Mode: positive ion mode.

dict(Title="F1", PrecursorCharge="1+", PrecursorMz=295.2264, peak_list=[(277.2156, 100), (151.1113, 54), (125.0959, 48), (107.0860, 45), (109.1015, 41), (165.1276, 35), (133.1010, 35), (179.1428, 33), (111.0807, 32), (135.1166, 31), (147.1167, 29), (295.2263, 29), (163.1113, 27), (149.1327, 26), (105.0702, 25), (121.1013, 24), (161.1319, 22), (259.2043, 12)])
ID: C18H30O3, [M+H]+: FA 18:3;O or an isomer (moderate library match). Retention time: 468 s.
Peaks:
  105.0702 C8H9+ (loss of C10H22O3)
  107.0860 C8H11+ (loss of C10H20O3)
  109.1015 C8H13+ (loss of C10H18O3)
  111.0807 C7H11O+ (loss of C11H20O2)
  133.1010 C10H13+ (loss of C8H18O3)
  135.1166 C10H15+ (loss of C8H16O3)
  147.1167 C11H15+ (loss of C7H16O3)
  149.1327 C11H17+ (loss of C7H14O3)
  151.1113 C10H15O+ (loss of C8H16O2)
  161.1319 C12H17+ (loss of C6H14O3)
  163.1113 C11H15O+ (loss of C7H16O2)
  165.1276 C11H17O+ (loss of C7H14O2)
  179.1428 C12H19O+ (loss of C6H12O2)
  259.2043 C18H27O+ (loss of 2 H2O)
  277.2156 C18H29O2+ (loss of H2O)
  295.2263 C18H31O3+ precursor

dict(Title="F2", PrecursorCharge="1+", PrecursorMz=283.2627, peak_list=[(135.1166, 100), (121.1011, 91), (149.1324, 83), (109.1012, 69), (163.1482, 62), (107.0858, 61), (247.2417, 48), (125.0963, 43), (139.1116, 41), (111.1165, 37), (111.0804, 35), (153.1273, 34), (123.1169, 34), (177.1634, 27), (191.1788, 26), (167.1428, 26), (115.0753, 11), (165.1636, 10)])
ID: Level 3: C18H34O2 | [M+H]+ | FA 18:1 or isomer. Retention time: 432 s.
Peaks:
  107.0858 C8H11+ (loss of C10H24O2)
  109.1012 C8H13+ (loss of C10H22O2)
  111.0804 C7H11O+ (loss of C11H24O)
  111.1165 C8H15+ (loss of C10H20O2)
  115.0753 C6H11O2+ (loss of C12H24)
  123.1169 C9H15+ (loss of C9H20O2)
  125.0963 C8H13O+ (loss of C10H22O)
  135.1166 C10H15+ (loss of C8H20O2)
  139.1116 C9H15O+ (loss of C9H20O)
  149.1324 C11H17+ (loss of C7H18O2)
  153.1273 C10H17O+ (loss of C8H18O)
  165.1636 C12H21+ (loss of C6H14O2)
  167.1428 C11H19O+ (loss of C7H16O)
  247.2417 C18H31+ (loss of 2 H2O)

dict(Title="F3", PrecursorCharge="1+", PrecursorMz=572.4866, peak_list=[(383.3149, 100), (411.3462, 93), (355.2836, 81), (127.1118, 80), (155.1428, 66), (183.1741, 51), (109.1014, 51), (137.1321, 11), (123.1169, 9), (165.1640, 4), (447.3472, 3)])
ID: [M+NH4]+ of TG 30:0, C33H62O6 (rule-based lipid annotation). Retention time: 528 s.
Peaks:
  109.1014 C8H13+
  123.1169 C9H15+
  127.1118 C8H15O+
  137.1321 C10H17+
  155.1428 C10H19O+
  183.1741 C12H23O+
  355.2836 C21H39O4+
  383.3149 C23H43O4+ (loss of C10H23NO2)
  411.3462 C25H47O4+ (loss of C8H19NO2)

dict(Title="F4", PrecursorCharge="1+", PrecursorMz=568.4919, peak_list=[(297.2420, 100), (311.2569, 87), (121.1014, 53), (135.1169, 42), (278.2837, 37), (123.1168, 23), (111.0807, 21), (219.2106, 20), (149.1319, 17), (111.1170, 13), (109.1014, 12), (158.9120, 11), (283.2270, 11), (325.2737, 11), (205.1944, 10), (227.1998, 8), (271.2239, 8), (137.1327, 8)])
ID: Level 4: C34H66NO5+. Retention time: 521 s.
Peaks:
  109.1014 C8H13+
  111.0807 C7H11O+
  111.1170 C8H15+
  123.1168 C9H15+
  135.1169 C10H15+
  137.1327 C10H17+
  149.1319 C11H17+
  205.1944 C15H25+
  219.2106 C16H27+
  227.1998 C14H27O2+
  278.2837 C19H36N+
  283.2270 C17H31O3+
  297.2420 C18H33O3+
  311.2569 C19H35O3+
  325.2737 C20H37O3+

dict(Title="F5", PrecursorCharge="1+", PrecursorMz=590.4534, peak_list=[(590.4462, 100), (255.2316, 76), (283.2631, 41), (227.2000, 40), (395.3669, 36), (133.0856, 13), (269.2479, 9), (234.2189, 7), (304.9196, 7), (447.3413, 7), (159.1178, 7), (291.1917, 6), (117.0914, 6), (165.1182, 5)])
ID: Unassigned. Retention time: 510 s.

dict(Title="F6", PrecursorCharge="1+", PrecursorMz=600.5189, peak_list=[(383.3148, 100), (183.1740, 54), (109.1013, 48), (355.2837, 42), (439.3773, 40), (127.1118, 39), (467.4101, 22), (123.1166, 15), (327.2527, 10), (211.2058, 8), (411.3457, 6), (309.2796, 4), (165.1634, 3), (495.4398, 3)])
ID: Lipid: TG 32:0 (C35H66O6, [M+NH4]+). Retention time: 551 s.
Peaks:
  109.1013 C8H13+
  123.1166 C9H15+
  127.1118 C8H15O+
  183.1740 C12H23O+
  211.2058 C14H27O+
  327.2527 C19H35O4+
  355.2837 C21H39O4+
  383.3148 C23H43O4+
  411.3457 C25H47O4+ (loss of C10H23NO2)
  439.3773 C27H51O4+ (loss of C8H19NO2)
  467.4101 C29H55O4+ (loss of C6H15NO2)

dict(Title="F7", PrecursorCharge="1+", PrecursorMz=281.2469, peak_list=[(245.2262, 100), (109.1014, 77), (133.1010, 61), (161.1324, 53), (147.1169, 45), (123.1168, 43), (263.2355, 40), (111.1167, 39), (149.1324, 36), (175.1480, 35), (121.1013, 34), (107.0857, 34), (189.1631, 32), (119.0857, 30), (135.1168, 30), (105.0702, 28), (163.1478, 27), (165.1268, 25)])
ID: Level 3: C18H32O2 | [M+H]+ | FA 18:2 or isomer. Retention time: 413 s.
Peaks:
  105.0702 C8H9+ (loss of C10H24O2)
  107.0857 C8H11+ (loss of C10H22O2)
  109.1014 C8H13+ (loss of C10H20O2)
  111.1167 C8H15+ (loss of C10H18O2)
  119.0857 C9H11+ (loss of C9H22O2)
  123.1168 C9H15+ (loss of C9H18O2)
  133.1010 C10H13+ (loss of C8H20O2)
  135.1168 C10H15+ (loss of C8H18O2)
  147.1169 C11H15+ (loss of C7H18O2)
  149.1324 C11H17+ (loss of C7H16O2)
  163.1478 C12H19+ (loss of C6H14O2)
  165.1268 C11H17O+ (loss of C7H16O)
  245.2262 C18H29+ (loss of 2 H2O)
  263.2355 C18H31O+ (loss of H2O)

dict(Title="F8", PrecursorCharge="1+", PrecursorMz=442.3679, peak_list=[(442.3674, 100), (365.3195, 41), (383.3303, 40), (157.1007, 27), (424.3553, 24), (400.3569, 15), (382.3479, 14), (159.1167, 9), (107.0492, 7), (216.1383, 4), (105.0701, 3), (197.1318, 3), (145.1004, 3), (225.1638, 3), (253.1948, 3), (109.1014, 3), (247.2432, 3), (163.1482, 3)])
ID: No annotation. Retention time: 542 s.

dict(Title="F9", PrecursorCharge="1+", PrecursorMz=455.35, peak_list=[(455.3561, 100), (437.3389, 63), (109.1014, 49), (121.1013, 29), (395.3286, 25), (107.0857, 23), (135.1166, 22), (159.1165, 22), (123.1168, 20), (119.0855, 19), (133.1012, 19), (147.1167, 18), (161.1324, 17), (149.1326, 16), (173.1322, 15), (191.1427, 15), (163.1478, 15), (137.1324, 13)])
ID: Tentative: Betulonic acid (C30H46O3, [M+H]+), C=C(C)C1CCC2(C(=O)O)CCC3(C)C(CCC4C5(C)CCC(=O)C(C)(C)C5CCC43C)C12, or a close isomer. Retention time: 424 s.
Peaks:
  107.0857 C8H11+
  109.1014 C8H13+
  119.0855 C9H11+
  123.1168 C9H15+
  133.1012 C10H13+
  135.1166 C10H15+
  137.1324 C10H17+
  147.1167 C11H15+
  149.1326 C11H17+
  159.1165 C12H15+
  161.1324 C12H17+
  163.1478 C12H19+
  173.1322 C13H17+
  437.3389 C30H45O2+ (loss of H2O)
  455.3561 C30H47O3+ precursor

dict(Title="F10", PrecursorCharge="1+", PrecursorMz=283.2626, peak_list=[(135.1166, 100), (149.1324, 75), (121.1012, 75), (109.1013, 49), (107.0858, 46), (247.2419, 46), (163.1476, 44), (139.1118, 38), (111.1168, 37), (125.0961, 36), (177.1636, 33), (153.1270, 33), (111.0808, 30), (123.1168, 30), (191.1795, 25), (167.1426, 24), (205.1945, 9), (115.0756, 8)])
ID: [M+H]+ of C18H34O2. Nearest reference: FA 18:1; the fit is partial. Double-bond position and branching are not determined. Retention time: 426 s.
Peaks:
  107.0858 C8H11+ (loss of C10H24O2)
  109.1013 C8H13+ (loss of C10H22O2)
  111.0808 C7H11O+ (loss of C11H24O)
  111.1168 C8H15+ (loss of C10H20O2)
  115.0756 C6H11O2+ (loss of C12H24)
  123.1168 C9H15+ (loss of C9H20O2)
  125.0961 C8H13O+ (loss of C10H22O)
  135.1166 C10H15+ (loss of C8H20O2)
  139.1118 C9H15O+ (loss of C9H20O)
  149.1324 C11H17+ (loss of C7H18O2)
  153.1270 C10H17O+ (loss of C8H18O)
  167.1426 C11H19O+ (loss of C7H16O)
  205.1945 C15H25+ (loss of C3H10O2)
  247.2419 C18H31+ (loss of 2 H2O)

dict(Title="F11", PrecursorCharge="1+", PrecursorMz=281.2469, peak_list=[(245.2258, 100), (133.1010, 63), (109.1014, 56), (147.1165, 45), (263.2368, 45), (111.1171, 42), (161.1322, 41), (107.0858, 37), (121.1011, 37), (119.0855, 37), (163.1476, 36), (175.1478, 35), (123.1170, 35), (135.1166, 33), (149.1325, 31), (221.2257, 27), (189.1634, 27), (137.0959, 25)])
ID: Level 3: C18H32O2 | [M+H]+ | FA 18:2 or isomer. Retention time: 408 s.
Peaks:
  107.0858 C8H11+ (loss of C10H22O2)
  109.1014 C8H13+ (loss of C10H20O2)
  111.1171 C8H15+ (loss of C10H18O2)
  119.0855 C9H11+ (loss of C9H22O2)
  123.1170 C9H15+ (loss of C9H18O2)
  133.1010 C10H13+ (loss of C8H20O2)
  135.1166 C10H15+ (loss of C8H18O2)
  137.0959 C9H13O+ (loss of C9H20O)
  147.1165 C11H15+ (loss of C7H18O2)
  149.1325 C11H17+ (loss of C7H16O2)
  163.1476 C12H19+ (loss of C6H14O2)
  221.2257 C16H29+ (loss of C2H4O2)
  245.2258 C18H29+ (loss of 2 H2O)
  263.2368 C18H31O+ (loss of H2O)

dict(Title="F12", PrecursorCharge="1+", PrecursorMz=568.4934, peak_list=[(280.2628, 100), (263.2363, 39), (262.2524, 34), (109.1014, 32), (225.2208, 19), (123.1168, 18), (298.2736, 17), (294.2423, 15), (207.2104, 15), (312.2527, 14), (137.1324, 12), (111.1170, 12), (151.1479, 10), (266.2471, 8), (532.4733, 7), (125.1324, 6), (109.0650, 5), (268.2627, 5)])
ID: Unknown. Retention time: 427 s.

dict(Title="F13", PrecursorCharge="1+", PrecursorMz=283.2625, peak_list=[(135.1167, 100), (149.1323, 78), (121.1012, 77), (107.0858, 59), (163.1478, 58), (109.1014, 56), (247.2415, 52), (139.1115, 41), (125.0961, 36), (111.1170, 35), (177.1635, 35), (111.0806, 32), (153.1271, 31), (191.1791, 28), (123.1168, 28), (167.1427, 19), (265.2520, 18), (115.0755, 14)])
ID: Tentative: FA 18:1 (C18H34O2, [M+H]+). Retention time: 420 s.
Peaks:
  107.0858 C8H11+ (loss of C10H24O2)
  109.1014 C8H13+ (loss of C10H22O2)
  111.0806 C7H11O+ (loss of C11H24O)
  111.1170 C8H15+ (loss of C10H20O2)
  115.0755 C6H11O2+ (loss of C12H24)
  123.1168 C9H15+ (loss of C9H20O2)
  125.0961 C8H13O+ (loss of C10H22O)
  135.1167 C10H15+ (loss of C8H20O2)
  139.1115 C9H15O+ (loss of C9H20O)
  149.1323 C11H17+ (loss of C7H18O2)
  153.1271 C10H17O+ (loss of C8H18O)
  167.1427 C11H19O+ (loss of C7H16O)
  247.2415 C18H31+ (loss of 2 H2O)
  265.2520 C18H33O+ (loss of H2O)

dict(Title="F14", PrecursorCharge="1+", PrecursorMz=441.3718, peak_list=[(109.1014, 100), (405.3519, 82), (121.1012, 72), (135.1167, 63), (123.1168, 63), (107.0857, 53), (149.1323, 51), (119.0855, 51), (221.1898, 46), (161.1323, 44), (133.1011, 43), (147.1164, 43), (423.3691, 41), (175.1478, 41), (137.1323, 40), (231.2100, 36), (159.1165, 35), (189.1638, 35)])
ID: Tentative: Protopanaxatriol (C30H52O4, [M+H-2H2O]+), CC(C)=CCCC(C)(O)C1CCC2(C)C1C(O)CC1C3(C)CCC(O)C(C)(C)C3C(O)CC12C, or a close isomer. Retention time: 410 s.
Peaks:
  107.0857 C8H11+
  109.1014 C8H13+
  119.0855 C9H11+
  123.1168 C9H15+
  133.1011 C10H13+
  135.1167 C10H15+
  137.1323 C10H17+
  147.1164 C11H15+
  149.1323 C11H17+
  159.1165 C12H15+
  161.1323 C12H17+
  175.1478 C13H19+
  189.1638 C14H21+
  231.2100 C17H27+
  405.3519 C30H45+ (loss of 2 H2O)

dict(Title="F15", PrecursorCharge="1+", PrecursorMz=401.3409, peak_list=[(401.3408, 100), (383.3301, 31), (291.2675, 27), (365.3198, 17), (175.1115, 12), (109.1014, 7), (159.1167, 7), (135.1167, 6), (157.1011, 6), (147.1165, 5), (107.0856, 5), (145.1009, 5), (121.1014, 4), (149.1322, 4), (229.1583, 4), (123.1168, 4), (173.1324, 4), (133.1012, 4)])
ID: [M+H]+ of C27H44O2. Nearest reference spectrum 7-Oxocholesterol, C12C(=O)C=C3CC(O)CCC3(C)C1CCC1(C)C(C(C)CCCC(C)C)CCC21; the fit is partial, so an isomer is as likely. Retention time: 440 s.
Peaks:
  107.0856 C8H11+
  109.1014 C8H13+
  123.1168 C9H15+
  133.1012 C10H13+
  135.1167 C10H15+
  145.1009 C11H13+
  147.1165 C11H15+
  149.1322 C11H17+
  157.1011 C12H13+
  159.1167 C12H15+
  173.1324 C13H17+
  175.1115 C12H15O+
  229.1583 C16H21O+ (loss of C11H24O)
  365.3198 C27H41+ (loss of 2 H2O)
  383.3301 C27H43O+ (loss of H2O)
  401.3408 C27H45O2+ precursor

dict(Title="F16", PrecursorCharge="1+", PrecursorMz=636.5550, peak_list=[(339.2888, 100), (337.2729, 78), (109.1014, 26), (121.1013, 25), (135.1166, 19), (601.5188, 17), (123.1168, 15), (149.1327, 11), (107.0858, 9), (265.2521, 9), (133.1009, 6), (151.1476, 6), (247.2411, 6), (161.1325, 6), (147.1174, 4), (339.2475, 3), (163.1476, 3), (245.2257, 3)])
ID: diacylglycerol; DG 18:1_18:2; C39H70O5; [M+NH4]+. Retention time: 545 s.
Peaks:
  107.0858 C8H11+
  109.1014 C8H13+
  123.1168 C9H15+
  133.1009 C10H13+
  135.1166 C10H15+
  149.1327 C11H17+
  151.1476 C11H19+
  161.1325 C12H17+
  247.2411 C18H31+
  265.2521 C18H33O+
  337.2729 C21H37O3+
  339.2888 C21H39O3+
  601.5188 C39H69O4+ (loss of H2O + NH3)

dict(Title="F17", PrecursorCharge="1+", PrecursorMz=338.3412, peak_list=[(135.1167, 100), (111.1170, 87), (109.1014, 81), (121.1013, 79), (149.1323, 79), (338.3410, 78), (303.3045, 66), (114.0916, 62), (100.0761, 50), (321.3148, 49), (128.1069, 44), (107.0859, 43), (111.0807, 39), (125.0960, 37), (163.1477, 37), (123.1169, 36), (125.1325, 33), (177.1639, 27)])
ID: [M+H]+ of FA 22:1 amide, C22H43NO; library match, given at the level the spectrum supports. Retention time: 464 s.
Peaks:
  100.0761 C5H10NO+
  107.0859 C8H11+
  109.1014 C8H13+
  111.1170 C8H15+
  114.0916 C6H12NO+
  123.1169 C9H15+
  125.0960 C8H13O+
  128.1069 C7H14NO+
  135.1167 C10H15+
  149.1323 C11H17+ (loss of C11H27NO)
  163.1477 C12H19+ (loss of C10H25NO)
  177.1639 C13H21+ (loss of C9H23NO)
  303.3045 C22H39+ (loss of H2O + NH3)
  321.3148 C22H41O+ (loss of NH3)
  338.3410 C22H44NO+ precursor

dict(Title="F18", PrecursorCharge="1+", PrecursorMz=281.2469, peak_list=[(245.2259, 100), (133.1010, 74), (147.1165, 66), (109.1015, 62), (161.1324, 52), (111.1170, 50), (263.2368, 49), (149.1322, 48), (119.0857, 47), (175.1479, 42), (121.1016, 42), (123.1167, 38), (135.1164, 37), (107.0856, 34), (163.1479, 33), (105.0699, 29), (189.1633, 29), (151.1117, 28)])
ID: [M+H]+ of C18H32O2. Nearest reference: FA 18:2; the fit is partial. Retention time: 402 s.
Peaks:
  105.0699 C8H9+ (loss of C10H24O2)
  107.0856 C8H11+ (loss of C10H22O2)
  109.1015 C8H13+ (loss of C10H20O2)
  111.1170 C8H15+ (loss of C10H18O2)
  119.0857 C9H11+ (loss of C9H22O2)
  123.1167 C9H15+ (loss of C9H18O2)
  133.1010 C10H13+ (loss of C8H20O2)
  135.1164 C10H15+ (loss of C8H18O2)
  147.1165 C11H15+ (loss of C7H18O2)
  149.1322 C11H17+ (loss of C7H16O2)
  151.1117 C10H15O+ (loss of C8H18O)
  163.1479 C12H19+ (loss of C6H14O2)
  245.2259 C18H29+ (loss of 2 H2O)
  263.2368 C18H31O+ (loss of H2O)

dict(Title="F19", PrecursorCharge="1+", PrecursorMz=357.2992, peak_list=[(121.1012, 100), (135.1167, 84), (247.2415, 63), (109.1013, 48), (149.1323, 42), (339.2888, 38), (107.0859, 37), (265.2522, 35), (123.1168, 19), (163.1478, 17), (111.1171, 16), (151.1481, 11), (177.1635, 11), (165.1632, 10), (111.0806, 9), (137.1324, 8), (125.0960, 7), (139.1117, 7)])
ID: [M+H]+ of C21H40O4. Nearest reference: MG 18:1; the fit is partial. The chain is known only by its carbons and double bonds. Retention time: 404 s.
Peaks:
  107.0859 C8H11+
  109.1013 C8H13+
  111.0806 C7H11O+
  111.1171 C8H15+
  123.1168 C9H15+
  125.0960 C8H13O+
  135.1167 C10H15+
  137.1324 C10H17+
  139.1117 C9H15O+
  149.1323 C11H17+
  151.1481 C11H19+
  163.1478 C12H19+ (loss of C9H22O4)
  165.1632 C12H21+ (loss of C9H20O4)
  177.1635 C13H21+ (loss of C8H20O4)
  247.2415 C18H31+ (loss of C3H10O4)
  265.2522 C18H33O+ (loss of C3H8O3)
  339.2888 C21H39O3+ (loss of H2O)

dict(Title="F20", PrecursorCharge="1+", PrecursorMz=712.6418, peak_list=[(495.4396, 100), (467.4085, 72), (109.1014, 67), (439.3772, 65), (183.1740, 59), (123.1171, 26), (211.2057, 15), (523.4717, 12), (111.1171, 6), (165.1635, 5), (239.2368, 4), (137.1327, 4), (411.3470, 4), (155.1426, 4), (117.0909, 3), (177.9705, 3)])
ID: Level 3: TG 40:0 | C43H82O6 | [M+NH4]+. Retention time: 542 s.
Peaks:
  109.1014 C8H13+
  111.1171 C8H15+
  123.1171 C9H15+
  137.1327 C10H17+
  165.1635 C12H21+
  183.1740 C12H23O+
  211.2057 C14H27O+
  239.2368 C16H31O+
  439.3772 C27H51O4+
  467.4085 C29H55O4+
  495.4396 C31H59O4+
  523.4717 C33H63O4+ (loss of C10H23NO2)

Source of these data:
Organisms in the study include: Homo sapiens, Felis catus
Acquired on: qExactive
Sample: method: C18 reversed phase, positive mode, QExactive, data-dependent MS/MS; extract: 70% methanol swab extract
Title: Fermentation Festival Samples GNPS
Repository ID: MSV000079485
